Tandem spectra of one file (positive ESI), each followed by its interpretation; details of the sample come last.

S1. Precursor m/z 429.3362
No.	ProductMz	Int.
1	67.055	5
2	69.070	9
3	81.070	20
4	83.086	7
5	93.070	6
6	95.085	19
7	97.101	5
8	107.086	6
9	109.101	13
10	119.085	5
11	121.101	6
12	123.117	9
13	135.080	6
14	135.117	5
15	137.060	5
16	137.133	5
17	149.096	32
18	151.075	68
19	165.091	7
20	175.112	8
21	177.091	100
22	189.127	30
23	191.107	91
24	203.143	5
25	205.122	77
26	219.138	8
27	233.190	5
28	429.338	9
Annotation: Ion formula C28H45O3+; adduct and structure open. Likely class: Prenol lipids. Estimated probability 0.99. Observed at 378 s.
Peak formulas, by exact mass: 429.338: C28H45O3+ precursor | 233.190: C16H25O+ (loss of C12H20O2) | 219.138: C14H19O2+ | 205.122: C13H17O2+ | 203.143: C14H19O+ | 191.107: C12H15O2+ | 189.127: C13H17O+ | 177.091: C11H13O2+ | 175.112: C12H15O+ | 165.091: C10H13O2+ | 151.075: C9H11O2+ | 149.096: C10H13O+ | 137.133: C10H17+ | 137.060: C8H9O2+ | 135.117: C10H15+ | 135.080: C9H11O+ | 123.117: C9H15+ | 119.085: C9H11+ | 109.101: C8H13+ | 107.086: C8H11+ | 97.101: C7H13+ | 95.085: C7H11+ | 93.070: C7H9+ | 83.086: C6H11+ | 81.070: C6H9+ | 69.070: C5H9+ | 67.055: C5H7+

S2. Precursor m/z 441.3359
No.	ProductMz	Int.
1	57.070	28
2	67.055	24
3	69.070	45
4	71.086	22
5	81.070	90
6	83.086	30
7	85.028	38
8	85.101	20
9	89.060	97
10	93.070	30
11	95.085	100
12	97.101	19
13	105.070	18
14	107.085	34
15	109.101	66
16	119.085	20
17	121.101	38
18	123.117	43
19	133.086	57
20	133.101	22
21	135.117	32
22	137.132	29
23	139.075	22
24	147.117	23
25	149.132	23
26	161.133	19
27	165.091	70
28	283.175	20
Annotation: Ion formula C29H45O3+; adduct and structure open. Estimated probability 0.99. Observed at 368 s.
Peak formulas, by exact mass: 165.091: C10H13O2+ | 161.133: C12H17+ | 149.132: C11H17+ | 147.117: C11H15+ | 139.075: C8H11O2+ | 137.132: C10H17+ | 135.117: C10H15+ | 133.101: C10H13+ | 123.117: C9H15+ | 119.085: C9H11+ | 109.101: C8H13+ | 107.085: C8H11+ | 105.070: C8H9+ | 97.101: C7H13+ | 95.085: C7H11+ | 93.070: C7H9+ | 85.101: C6H13+ | 85.028: C4H5O2+ | 83.086: C6H11+ | 81.070: C6H9+ | 71.086: C5H11+ | 69.070: C5H9+ | 67.055: C5H7+ | 57.070: C4H9+

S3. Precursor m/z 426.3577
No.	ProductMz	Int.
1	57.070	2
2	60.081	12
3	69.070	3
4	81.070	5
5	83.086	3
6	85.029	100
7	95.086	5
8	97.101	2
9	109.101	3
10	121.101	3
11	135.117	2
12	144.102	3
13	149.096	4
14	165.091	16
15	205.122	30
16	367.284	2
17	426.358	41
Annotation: Level 3: CAR 18:1 | C25H47NO4 | [M+H]+. Observed at 434 s.
Peak formulas, by exact mass: 426.358: C25H48NO4+ precursor | 205.122: C13H17O2+ | 165.091: C10H13O2+ | 149.096: C10H13O+ | 95.086: C7H11+ | 85.029: C4H5O2+ | 81.070: C6H9+ | 60.081: C3H10N+

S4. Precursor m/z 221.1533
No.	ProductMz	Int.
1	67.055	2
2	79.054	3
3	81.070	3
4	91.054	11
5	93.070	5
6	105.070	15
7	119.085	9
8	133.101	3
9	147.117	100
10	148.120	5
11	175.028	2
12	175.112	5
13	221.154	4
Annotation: Ion formula C14H21O2+; adduct and structure open. Estimated probability 1.00. Observed at 356 s.
Peak formulas, by exact mass: 221.154: C14H21O2+ precursor | 175.112: C12H15O+ (loss of C2H6O) | 147.117: C11H15+ (loss of C3H6O2) | 119.085: C9H11+ (loss of C5H10O2) | 105.070: C8H9+ (loss of C6H12O2) | 93.070: C7H9+ (loss of C7H12O2) | 91.054: C7H7+ (loss of C7H14O2)

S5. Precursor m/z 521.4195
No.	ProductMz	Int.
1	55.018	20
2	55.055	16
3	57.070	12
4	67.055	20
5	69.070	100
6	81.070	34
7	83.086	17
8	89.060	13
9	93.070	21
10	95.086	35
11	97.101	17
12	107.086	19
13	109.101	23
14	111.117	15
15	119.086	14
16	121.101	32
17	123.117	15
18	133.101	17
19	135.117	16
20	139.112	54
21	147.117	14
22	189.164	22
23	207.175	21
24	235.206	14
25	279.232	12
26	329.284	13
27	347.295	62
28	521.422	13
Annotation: C32H57O5+; most likely C32H56O5 as [M+H]+. No structure assigned. Estimated probability 0.71. Observed at 443 s.
Peak formulas, by exact mass: 521.422: C32H57O5+ precursor | 347.295: C23H39O2+ (loss of C9H18O3) | 329.284: C23H37O+ (loss of C9H20O4) | 279.232: C18H31O2+ | 235.206: C16H27O+ | 207.175: C14H23O+ | 189.164: C14H21+ | 147.117: C11H15+ | 139.112: C9H15O+ | 135.117: C10H15+ | 133.101: C10H13+ | 123.117: C9H15+ | 119.086: C9H11+ | 111.117: C8H15+ | 109.101: C8H13+ | 107.086: C8H11+ | 97.101: C7H13+ | 95.086: C7H11+ | 93.070: C7H9+ | 83.086: C6H11+ | 81.070: C6H9+ | 69.070: C5H9+ | 67.055: C5H7+ | 57.070: C4H9+ | 55.055: C4H7+ | 55.018: C3H3O+

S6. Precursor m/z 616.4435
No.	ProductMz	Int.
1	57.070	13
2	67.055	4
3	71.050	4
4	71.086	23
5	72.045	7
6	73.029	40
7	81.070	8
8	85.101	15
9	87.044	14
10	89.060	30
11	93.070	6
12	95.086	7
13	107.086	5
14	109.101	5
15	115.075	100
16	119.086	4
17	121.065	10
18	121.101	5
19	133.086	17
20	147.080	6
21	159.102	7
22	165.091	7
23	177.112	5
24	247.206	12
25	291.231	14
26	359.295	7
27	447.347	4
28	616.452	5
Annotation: Formula only (level 4): ion C33H62NO9+; adduct uncertain. Observed at 442 s.
Peak formulas, by exact mass: 291.231: C19H31O2+ | 247.206: C17H27O+ | 165.091: C10H13O2+ | 159.102: C8H15O3+ | 147.080: C10H11O+ | 121.065: C8H9O+ | 119.086: C9H11+ | 115.075: C6H11O2+ | 109.101: C8H13+ | 107.086: C8H11+ | 95.086: C7H11+ | 93.070: C7H9+ | 87.044: C4H7O2+ | 85.101: C6H13+ | 81.070: C6H9+ | 73.029: C3H5O2+ | 72.045: C3H6NO+ | 71.086: C5H11+ | 71.050: C4H7O+ | 67.055: C5H7+ | 57.070: C4H9+

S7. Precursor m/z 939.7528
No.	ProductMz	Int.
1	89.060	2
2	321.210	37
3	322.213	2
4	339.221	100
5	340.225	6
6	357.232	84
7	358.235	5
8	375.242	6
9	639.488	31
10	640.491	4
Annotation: No confident match or formula. Observed at 412 s.

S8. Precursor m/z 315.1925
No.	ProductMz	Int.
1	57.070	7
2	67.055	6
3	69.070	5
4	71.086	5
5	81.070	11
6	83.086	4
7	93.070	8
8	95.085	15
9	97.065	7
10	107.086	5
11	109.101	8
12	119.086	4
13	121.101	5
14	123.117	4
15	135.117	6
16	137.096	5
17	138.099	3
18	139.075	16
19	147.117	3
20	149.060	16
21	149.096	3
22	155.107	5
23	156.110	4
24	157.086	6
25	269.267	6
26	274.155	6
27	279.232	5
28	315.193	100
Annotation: Ion formula C18H28NaO3+; adduct and structure open. This ion alone may not settle the call. Estimated probability 0.92. Observed at 366 s.
Peak formulas, by exact mass: 315.193: C18H28NaO3+ precursor | 274.155: C15H23NaO3+• | 157.086: C8H13O3+ (loss of C10H15Na) | 155.107: C9H15O2+ (loss of C9H13NaO) | 149.096: C10H13O+ (loss of C8H15NaO2) | 149.060: C9H9O2+ (loss of C9H19NaO) | 147.117: C11H15+ (loss of C7H13NaO3) | 139.075: C8H11O2+ (loss of C10H17NaO) | 137.096: C9H13O+ (loss of C9H15NaO2) | 135.117: C10H15+ (loss of C8H13NaO3) | 123.117: C9H15+ (loss of C9H13NaO3) | 119.086: C9H11+ (loss of C9H17NaO3) | 109.101: C8H13+ | 107.086: C8H11+ | 97.065: C6H9O+ | 95.085: C7H11+ | 93.070: C7H9+ | 83.086: C6H11+ | 81.070: C6H9+ | 71.086: C5H11+ | 69.070: C5H9+ | 67.055: C5H7+ | 57.070: C4H9+

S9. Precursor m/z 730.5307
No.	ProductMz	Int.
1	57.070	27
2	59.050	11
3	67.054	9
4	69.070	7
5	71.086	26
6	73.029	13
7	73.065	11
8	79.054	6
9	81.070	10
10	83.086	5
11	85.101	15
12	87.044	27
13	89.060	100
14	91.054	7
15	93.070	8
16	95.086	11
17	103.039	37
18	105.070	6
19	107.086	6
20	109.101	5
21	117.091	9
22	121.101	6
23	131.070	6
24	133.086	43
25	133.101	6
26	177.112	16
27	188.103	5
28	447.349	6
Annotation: C36H76NO13+; most likely C36H72O13 as [M+NH4]+. No structure assigned. Likely class: Carboxylic acids and derivatives. Estimated probability 0.94. Observed at 456 s.
Peak formulas, by exact mass: 177.112: C8H17O4+ | 133.101: C10H13+ | 133.086: C6H13O3+ | 131.070: C6H11O3+ | 117.091: C6H13O2+ | 109.101: C8H13+ | 107.086: C8H11+ | 105.070: C8H9+ | 103.039: C4H7O3+ | 95.086: C7H11+ | 93.070: C7H9+ | 91.054: C7H7+ | 89.060: C4H9O2+ | 87.044: C4H7O2+ | 85.101: C6H13+ | 83.086: C6H11+ | 81.070: C6H9+ | 79.054: C6H7+ | 73.065: C4H9O+ | 73.029: C3H5O2+ | 71.086: C5H11+ | 69.070: C5H9+ | 67.054: C5H7+ | 59.050: C3H7O+ | 57.070: C4H9+
Candidates for C36H72O13 [M+NH4]+, with the chance of each: CCCCCCCCCCCCCCOCCOCCOCCOCCOCCOCCOCCOCCOCCOCCOCC(=O)O, p=30% | CCCCCCCCCCOCCOCCOCCOCCOCCOCCOCCOCCOCCOCCOCC(=O)OC(C)(C)C, p=14% | not listed, p=56%

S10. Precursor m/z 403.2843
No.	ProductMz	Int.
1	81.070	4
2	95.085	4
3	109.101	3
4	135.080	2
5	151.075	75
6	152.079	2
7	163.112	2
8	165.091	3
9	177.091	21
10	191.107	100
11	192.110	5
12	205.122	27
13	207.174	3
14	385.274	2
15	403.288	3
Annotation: Ion formula C25H39O4+; adduct and structure open. Likely class: Prenol lipids. Estimated probability 0.99. Observed at 359 s.
Peak formulas, by exact mass: 403.288: C25H39O4+ precursor | 205.122: C13H17O2+ (loss of C12H22O2) | 191.107: C12H15O2+ | 177.091: C11H13O2+ | 151.075: C9H11O2+ | 95.085: C7H11+

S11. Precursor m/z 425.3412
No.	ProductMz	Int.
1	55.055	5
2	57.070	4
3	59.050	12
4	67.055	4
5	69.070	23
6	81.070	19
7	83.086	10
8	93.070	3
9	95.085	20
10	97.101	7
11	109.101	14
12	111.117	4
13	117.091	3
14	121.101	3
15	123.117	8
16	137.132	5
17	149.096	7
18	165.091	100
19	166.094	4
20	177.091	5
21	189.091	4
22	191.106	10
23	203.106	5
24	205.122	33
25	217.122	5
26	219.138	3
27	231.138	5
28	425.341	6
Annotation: Ion formula C29H45O2+; adduct and structure open. Likely class: Prenol lipids. Estimated probability 1.00. Observed at 379 s.
Peak formulas, by exact mass: 425.341: C29H45O2+ precursor | 231.138: C15H19O2+ (loss of C14H26) | 217.122: C14H17O2+ | 205.122: C13H17O2+ | 203.106: C13H15O2+ | 191.106: C12H15O2+ | 177.091: C11H13O2+ | 165.091: C10H13O2+ | 149.096: C10H13O+ | 137.132: C10H17+ | 123.117: C9H15+ | 111.117: C8H15+ | 109.101: C8H13+ | 97.101: C7H13+ | 95.085: C7H11+ | 83.086: C6H11+ | 81.070: C6H9+ | 69.070: C5H9+ | 67.055: C5H7+ | 59.050: C3H7O+ | 57.070: C4H9+ | 55.055: C4H7+

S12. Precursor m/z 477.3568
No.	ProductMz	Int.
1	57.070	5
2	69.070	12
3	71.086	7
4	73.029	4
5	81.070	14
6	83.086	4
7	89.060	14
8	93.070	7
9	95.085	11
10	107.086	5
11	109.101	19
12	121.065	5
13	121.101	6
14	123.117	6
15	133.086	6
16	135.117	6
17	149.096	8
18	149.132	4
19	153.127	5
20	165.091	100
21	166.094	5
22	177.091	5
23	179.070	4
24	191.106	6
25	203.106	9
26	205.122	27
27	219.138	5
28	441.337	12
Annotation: Ion formula C29H49O5+; adduct and structure open. Likely class: Prenol lipids. Estimated probability 1.00. Observed at 396 s.
Peak formulas, by exact mass: 441.337: C29H45O3+ (loss of 2 H2O) | 219.138: C14H19O2+ | 205.122: C13H17O2+ | 203.106: C13H15O2+ | 191.106: C12H15O2+ | 179.070: C10H11O3+ | 177.091: C11H13O2+ | 165.091: C10H13O2+ | 153.127: C10H17O+ | 149.132: C11H17+ | 149.096: C10H13O+ | 135.117: C10H15+ | 123.117: C9H15+ | 121.065: C8H9O+ | 109.101: C8H13+ | 107.086: C8H11+ | 95.085: C7H11+ | 93.070: C7H9+ | 81.070: C6H9+ | 71.086: C5H11+ | 69.070: C5H9+ | 57.070: C4H9+

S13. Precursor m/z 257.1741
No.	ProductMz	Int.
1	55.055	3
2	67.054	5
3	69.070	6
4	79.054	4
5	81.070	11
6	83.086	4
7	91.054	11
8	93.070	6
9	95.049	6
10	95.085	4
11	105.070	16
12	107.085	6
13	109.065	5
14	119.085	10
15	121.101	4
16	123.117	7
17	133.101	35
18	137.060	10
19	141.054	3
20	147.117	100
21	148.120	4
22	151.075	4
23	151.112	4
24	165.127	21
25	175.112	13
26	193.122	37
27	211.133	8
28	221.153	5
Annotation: C14H25O4+; most likely C14H24O4 as [M+H]+. No structure assigned. Likely class: Fatty Acyls. Estimated probability 0.92. Observed at 355 s.
Peak formulas, by exact mass: 221.153: C14H21O2+ (loss of 2 H2O) | 211.133: C12H19O3+ (loss of C2H6O) | 193.122: C12H17O2+ (loss of C2H8O2) | 175.112: C12H15O+ (loss of C2H10O3) | 165.127: C11H17O+ (loss of C3H8O3) | 147.117: C11H15+ (loss of C3H10O4) | 137.060: C8H9O2+ (loss of C6H16O2) | 133.101: C10H13+ (loss of C4H12O4) | 123.117: C9H15+ (loss of C5H10O4) | 119.085: C9H11+ (loss of C5H14O4) | 109.065: C7H9O+ (loss of C7H16O3) | 107.085: C8H11+ (loss of C6H14O4) | 105.070: C8H9+ (loss of C6H16O4) | 95.085: C7H11+ (loss of C7H14O4) | 95.049: C6H7O+ (loss of C8H18O3) | 93.070: C7H9+ (loss of C7H16O4) | 91.054: C7H7+ (loss of C7H18O4) | 81.070: C6H9+ (loss of C8H16O4) | 69.070: C5H9+ (loss of C9H16O4) | 67.054: C5H7+ (loss of C9H18O4)
Candidates for C14H24O4 [M+H]+, with the chance of each: dimethyl (E)-dodec-2-enedioate, COC(=O)C=CCCCCCCCCC(=O)OC, p=17% | dimethyl (E)-5,6-dimethyldec-5-enedioate, COC(=O)CCCC(C)=C(C)CCCC(=O)OC, p=5% | dimethyl 6-methylideneundecanedioate, C=C(CCCCC(=O)OC)CCCCC(=O)OC, p=3% | not listed, p=75%

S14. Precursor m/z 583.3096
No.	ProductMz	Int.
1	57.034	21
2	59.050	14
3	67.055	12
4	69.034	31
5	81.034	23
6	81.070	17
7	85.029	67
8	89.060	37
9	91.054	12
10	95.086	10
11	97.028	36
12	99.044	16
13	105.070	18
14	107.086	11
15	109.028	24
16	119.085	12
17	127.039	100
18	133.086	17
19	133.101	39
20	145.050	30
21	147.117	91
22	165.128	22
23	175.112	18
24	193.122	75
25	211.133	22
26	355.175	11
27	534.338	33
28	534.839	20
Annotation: Ion formula C30H47O11+; adduct and structure open. Estimated probability 0.99. Observed at 372 s.
Peak formulas, by exact mass: 355.175: C18H27O7+ | 211.133: C12H19O3+ | 193.122: C12H17O2+ | 175.112: C12H15O+ | 165.128: C11H17O+ | 147.117: C11H15+ | 145.050: C6H9O4+ | 133.101: C10H13+ | 133.086: C6H13O3+ | 127.039: C6H7O3+ | 119.085: C9H11+ | 109.028: C6H5O2+ | 107.086: C8H11+ | 105.070: C8H9+ | 99.044: C5H7O2+ | 97.028: C5H5O2+ | 95.086: C7H11+ | 91.054: C7H7+ | 89.060: C4H9O2+ | 85.029: C4H5O2+ | 81.070: C6H9+ | 81.034: C5H5O+ | 69.034: C4H5O+ | 67.055: C5H7+ | 59.050: C3H7O+ | 57.034: C3H5O+

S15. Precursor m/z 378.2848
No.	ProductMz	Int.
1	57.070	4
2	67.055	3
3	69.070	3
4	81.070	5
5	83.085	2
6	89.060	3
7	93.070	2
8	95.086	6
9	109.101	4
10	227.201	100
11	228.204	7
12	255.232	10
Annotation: C19H40NO6+; most likely C19H36O6 as [M+NH4]+. No structure assigned. Estimated probability 0.92. Observed at 441 s.
Peak formulas, by exact mass: 255.232: C16H31O2+ (loss of C3H9NO4) | 227.201: C14H27O2+ (loss of C5H13NO4) | 95.086: C7H11+ | 81.070: C6H9+
Candidates for C19H36O6 [M+NH4]+, with the chance of each: 3-[2-(2-dodecanoyloxyethoxy)ethoxy]propanoic acid, CCCCCCCCCCCC(=O)OCCOCCOCCC(=O)O, p=33% | 2-[2-(2-methoxy-2-oxoethoxy)ethoxy]ethyl dodecanoate, CCCCCCCCCCCC(=O)OCCOCCOCC(=O)OC, p=13% | not listed, p=54%

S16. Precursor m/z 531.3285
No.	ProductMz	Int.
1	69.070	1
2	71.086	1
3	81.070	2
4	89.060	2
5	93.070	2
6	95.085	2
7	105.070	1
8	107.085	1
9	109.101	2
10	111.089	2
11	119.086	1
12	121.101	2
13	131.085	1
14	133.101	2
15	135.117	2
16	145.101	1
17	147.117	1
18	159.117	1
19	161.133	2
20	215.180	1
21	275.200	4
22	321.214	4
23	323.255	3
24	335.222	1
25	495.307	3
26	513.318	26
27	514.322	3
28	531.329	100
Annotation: C29H48NaO7+; most likely C29H48O7 as [M+Na]+. No structure assigned. Estimated probability 0.94. Observed at 361 s.
Peak formulas, by exact mass: 531.329: C29H48NaO7+ precursor | 513.318: C29H46NaO6+ (loss of H2O) | 335.222: C20H31O4+ (loss of C9H17NaO3) | 323.255: C18H36NaO3+ | 275.200: C18H27O2+ | 215.180: C16H23+ | 161.133: C12H17+ | 159.117: C12H15+ | 147.117: C11H15+ | 145.101: C11H13+ | 135.117: C10H15+ | 133.101: C10H13+ | 131.085: C10H11+ | 119.086: C9H11+ | 109.101: C8H13+ | 107.085: C8H11+ | 105.070: C8H9+ | 95.085: C7H11+ | 93.070: C7H9+ | 81.070: C6H9+ | 71.086: C5H11+ | 69.070: C5H9+

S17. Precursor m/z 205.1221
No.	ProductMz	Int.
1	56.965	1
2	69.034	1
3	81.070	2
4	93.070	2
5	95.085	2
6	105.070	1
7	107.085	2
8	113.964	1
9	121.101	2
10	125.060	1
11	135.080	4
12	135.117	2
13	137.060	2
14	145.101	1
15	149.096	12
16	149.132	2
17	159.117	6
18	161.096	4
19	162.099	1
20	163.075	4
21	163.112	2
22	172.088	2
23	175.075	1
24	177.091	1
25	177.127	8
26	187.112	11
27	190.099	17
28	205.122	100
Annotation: Ion formula C13H17O2+; adduct and structure open. Possibly formed in the source. Estimated probability 1.00. Observed at 379 s.
Peak formulas, by exact mass: 205.122: C13H17O2+ precursor | 190.099: C12H14O2+• | 187.112: C13H15O+ (loss of H2O) | 177.127: C12H17O+ (loss of CO) | 177.091: C11H13O2+ (loss of C2H4) | 175.075: C11H11O2+ (loss of C2H6) | 172.088: C12H12O+• | 163.112: C11H15O+ (loss of C2H2O) | 163.075: C10H11O2+ (loss of C3H6) | 161.096: C11H13O+ (loss of C2H4O) | 159.117: C12H15+ (loss of CH2O2) | 149.132: C11H17+ (loss of C2O2) | 149.096: C10H13O+ (loss of C3H4O) | 145.101: C11H13+ (loss of C2H4O2) | 137.060: C8H9O2+ (loss of C5H8) | 135.117: C10H15+ (loss of C3H2O2) | 135.080: C9H11O+ (loss of C4H6O) | 125.060: C7H9O2+ (loss of C6H8) | 107.085: C8H11+ (loss of C5H6O2) | 105.070: C8H9+ (loss of C5H8O2) | 95.085: C7H11+ (loss of C6H6O2) | 93.070: C7H9+ (loss of C6H8O2) | 81.070: C6H9+ (loss of C7H8O2) | 69.034: C4H5O+ (loss of C9H12O)

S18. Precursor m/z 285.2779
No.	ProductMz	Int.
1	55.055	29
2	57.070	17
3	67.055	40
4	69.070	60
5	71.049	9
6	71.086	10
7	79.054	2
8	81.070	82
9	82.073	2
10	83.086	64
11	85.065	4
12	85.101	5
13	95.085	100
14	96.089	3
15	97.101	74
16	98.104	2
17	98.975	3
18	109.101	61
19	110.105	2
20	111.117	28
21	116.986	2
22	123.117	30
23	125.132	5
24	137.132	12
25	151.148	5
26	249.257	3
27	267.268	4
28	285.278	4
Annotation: Ion formula C18H37O2+; adduct and structure open. Likely class: Fatty Acyls. Estimated probability 1.00. Observed at 399 s.
Peak formulas, by exact mass: 285.278: C18H37O2+ precursor | 151.148: C11H19+ (loss of C7H18O2) | 137.132: C10H17+ (loss of C8H20O2) | 125.132: C9H17+ (loss of C9H20O2) | 123.117: C9H15+ (loss of C9H22O2) | 111.117: C8H15+ (loss of C10H22O2) | 109.101: C8H13+ (loss of C10H24O2) | 97.101: C7H13+ (loss of C11H24O2) | 95.085: C7H11+ (loss of C11H26O2) | 85.101: C6H13+ | 85.065: C5H9O+ | 83.086: C6H11+ | 81.070: C6H9+ | 71.086: C5H11+ | 71.049: C4H7O+ | 69.070: C5H9+ | 67.055: C5H7+ | 57.070: C4H9+ | 55.055: C4H7+

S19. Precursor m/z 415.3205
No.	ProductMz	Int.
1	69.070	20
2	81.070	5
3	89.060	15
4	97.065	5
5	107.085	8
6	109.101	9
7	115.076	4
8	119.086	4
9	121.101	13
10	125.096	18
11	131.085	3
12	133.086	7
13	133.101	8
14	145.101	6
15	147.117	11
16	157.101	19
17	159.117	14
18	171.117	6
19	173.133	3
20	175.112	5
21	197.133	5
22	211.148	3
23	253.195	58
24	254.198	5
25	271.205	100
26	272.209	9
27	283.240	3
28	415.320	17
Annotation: Tentative: diosgenin (C27H42O3, [M+H]+), CC1CCC2(OC1)OC1CC3C4CC=C5CC(O)CCC5(C)C4CCC3(C)C1C2C, or a close isomer. (Prenol lipids). Observed at 489 s.
Peak formulas, by exact mass: 415.320: C27H43O3+ precursor | 271.205: C19H27O+ (loss of C8H16O2) | 253.195: C19H25+ (loss of C8H18O3) | 211.148: C16H19+ | 197.133: C15H17+ | 175.112: C12H15O+ | 173.133: C13H17+ | 171.117: C13H15+ | 159.117: C12H15+ | 157.101: C12H13+ | 147.117: C11H15+ | 145.101: C11H13+ | 133.101: C10H13+ | 131.085: C10H11+ | 119.086: C9H11+ | 109.101: C8H13+ | 107.085: C8H11+ | 81.070: C6H9+

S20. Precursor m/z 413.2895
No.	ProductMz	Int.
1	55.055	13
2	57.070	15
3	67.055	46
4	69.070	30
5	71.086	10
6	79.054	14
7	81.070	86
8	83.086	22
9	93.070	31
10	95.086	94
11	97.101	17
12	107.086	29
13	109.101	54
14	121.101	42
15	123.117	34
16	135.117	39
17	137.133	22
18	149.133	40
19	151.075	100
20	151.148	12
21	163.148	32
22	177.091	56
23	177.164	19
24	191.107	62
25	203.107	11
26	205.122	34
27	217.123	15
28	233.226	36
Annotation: Tentative composition C23H41O6+. Estimated probability 0.64. Observed at 430 s.
Peak formulas, by exact mass: 233.226: C17H29+ (loss of C6H12O6) | 217.123: C14H17O2+ (loss of C9H24O4) | 205.122: C13H17O2+ | 203.107: C13H15O2+ | 191.107: C12H15O2+ | 177.164: C13H21+ | 177.091: C11H13O2+ | 163.148: C12H19+ | 151.148: C11H19+ | 151.075: C9H11O2+ | 149.133: C11H17+ | 137.133: C10H17+ | 135.117: C10H15+ | 123.117: C9H15+ | 109.101: C8H13+ | 107.086: C8H11+ | 97.101: C7H13+ | 95.086: C7H11+ | 93.070: C7H9+ | 83.086: C6H11+ | 81.070: C6H9+ | 79.054: C6H7+ | 71.086: C5H11+ | 69.070: C5H9+ | 67.055: C5H7+ | 57.070: C4H9+ | 55.055: C4H7+
Candidates for C23H40O6 [M+H]+, with the chance of each: 2,4-diacetyloxyheptadec-16-enyl acetate, C=CCCCCCCCCCCCC(CC(COC(C)=O)OC(C)=O)OC(C)=O, p=22% | not listed, p=78%

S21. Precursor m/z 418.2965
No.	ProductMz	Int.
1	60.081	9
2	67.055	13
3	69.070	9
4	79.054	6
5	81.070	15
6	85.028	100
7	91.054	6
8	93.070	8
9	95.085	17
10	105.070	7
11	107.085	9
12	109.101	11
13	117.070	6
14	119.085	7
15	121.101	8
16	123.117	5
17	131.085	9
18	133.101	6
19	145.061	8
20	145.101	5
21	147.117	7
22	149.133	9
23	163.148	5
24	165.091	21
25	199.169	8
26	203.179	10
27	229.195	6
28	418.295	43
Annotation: Ion formula C25H40NO4+; adduct and structure open. Likely class: Fatty Acyls. Estimated probability 1.00. Observed at 356 s.
Peak formulas, by exact mass: 418.295: C25H40NO4+ precursor | 229.195: C17H25+ (loss of C8H15NO4) | 203.179: C15H23+ | 199.169: C12H23O2+ | 165.091: C10H13O2+ | 163.148: C12H19+ | 149.133: C11H17+ | 147.117: C11H15+ | 145.101: C11H13+ | 133.101: C10H13+ | 131.085: C10H11+ | 123.117: C9H15+ | 119.085: C9H11+ | 117.070: C9H9+ | 109.101: C8H13+ | 107.085: C8H11+ | 105.070: C8H9+ | 95.085: C7H11+ | 93.070: C7H9+ | 91.054: C7H7+ | 85.028: C4H5O2+ | 81.070: C6H9+ | 79.054: C6H7+ | 69.070: C5H9+ | 67.055: C5H7+ | 60.081: C3H10N+

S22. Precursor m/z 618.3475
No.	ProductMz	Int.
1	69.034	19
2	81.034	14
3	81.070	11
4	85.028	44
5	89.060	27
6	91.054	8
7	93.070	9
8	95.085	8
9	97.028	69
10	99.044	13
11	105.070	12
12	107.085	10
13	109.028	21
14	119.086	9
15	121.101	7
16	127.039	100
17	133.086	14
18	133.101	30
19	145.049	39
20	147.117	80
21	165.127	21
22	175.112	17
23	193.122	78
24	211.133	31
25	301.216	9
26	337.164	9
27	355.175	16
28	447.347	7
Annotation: C30H52NO12+; most likely C30H48O12 as [M+NH4]+. No structure assigned. Estimated probability 0.98. Observed at 367 s.
Peak formulas, by exact mass: 447.347: C28H47O4+ (loss of C2H5NO8) | 355.175: C18H27O7+ | 337.164: C18H25O6+ | 301.216: C20H29O2+ | 211.133: C12H19O3+ | 193.122: C12H17O2+ | 175.112: C12H15O+ | 165.127: C11H17O+ | 147.117: C11H15+ | 145.049: C6H9O4+ | 133.101: C10H13+ | 133.086: C6H13O3+ | 127.039: C6H7O3+ | 119.086: C9H11+ | 109.028: C6H5O2+ | 107.085: C8H11+ | 105.070: C8H9+ | 99.044: C5H7O2+ | 97.028: C5H5O2+ | 95.085: C7H11+ | 93.070: C7H9+ | 91.054: C7H7+ | 89.060: C4H9O2+ | 85.028: C4H5O2+ | 81.070: C6H9+ | 81.034: C5H5O+ | 69.034: C4H5O+

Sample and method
Species: Homo sapiens
Acquired on: Q Exactive
Study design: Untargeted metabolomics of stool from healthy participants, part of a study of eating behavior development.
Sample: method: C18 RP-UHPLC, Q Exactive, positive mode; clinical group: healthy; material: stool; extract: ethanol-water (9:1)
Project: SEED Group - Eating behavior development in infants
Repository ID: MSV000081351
